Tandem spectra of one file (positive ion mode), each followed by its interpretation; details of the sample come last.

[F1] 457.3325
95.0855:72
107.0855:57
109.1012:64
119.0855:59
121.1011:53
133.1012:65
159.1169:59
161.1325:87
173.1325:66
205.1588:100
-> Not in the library, but it fragments like 3-Hydroxy-11-ursen-28,13-olide (CC1CCC23CCC4(C)C5(C)CCC6C(C)(C)C(O)CCC6(C)C5C=CC4(OC2=O)C3C1C) offset by +1.9793 = +O -CH2. 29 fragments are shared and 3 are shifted. Formula C29H44O4, [M+H]+. The formula is firmer than the structure. Retention time: 243 s.
Peaks:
205.1588 C14H21O+
173.1325 C13H17+
161.1325 C12H17+
159.1169 C12H15+
133.1012 C10H13+
119.0855 C9H11+
109.1012 C8H13+
107.0855 C8H11+
95.0855 C7H11+

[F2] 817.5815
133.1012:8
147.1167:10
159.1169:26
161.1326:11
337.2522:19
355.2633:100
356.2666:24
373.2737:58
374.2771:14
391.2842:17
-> Composition C48H81O10+; not identified further. (p = 1.00). Retention time: 244 s.
Peaks:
391.2842 C24H39O4+
373.2737 C24H37O3+
355.2633 C24H35O2+
337.2522 C24H33O+
161.1326 C12H17+
159.1169 C12H15+
147.1167 C11H15+
133.1012 C10H13+
Structure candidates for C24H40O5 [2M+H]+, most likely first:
Muricholic acid, CC(CCC(=O)O)C1CCC2C3C(O)C(O)C4CC(O)CCC4(C)C3CCC12C: 30%
other: 70%

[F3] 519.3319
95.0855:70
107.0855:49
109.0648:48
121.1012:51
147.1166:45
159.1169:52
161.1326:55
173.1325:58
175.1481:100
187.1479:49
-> Likely formula C30H46O7 ([M+H]+, ion C30H47O7+). (p = 0.83). Retention time: 242 s.
Peaks:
187.1479 C14H19+
175.1481 C13H19+
173.1325 C13H17+
161.1326 C12H17+
159.1169 C12H15+
147.1166 C11H15+
109.0648 C7H9O+
107.0855 C8H11+
95.0855 C7H11+

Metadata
Source: Mus musculus
Mass spectrometer: Q Exactive
Preparation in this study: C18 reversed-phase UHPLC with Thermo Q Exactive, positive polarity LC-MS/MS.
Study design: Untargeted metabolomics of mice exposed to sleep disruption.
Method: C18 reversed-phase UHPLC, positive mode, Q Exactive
Treatment: sleep disruption (group not specified)
Strain: C57BL/6N
Project: ONR MouseStudy
Tags: Sleep disruption
Repository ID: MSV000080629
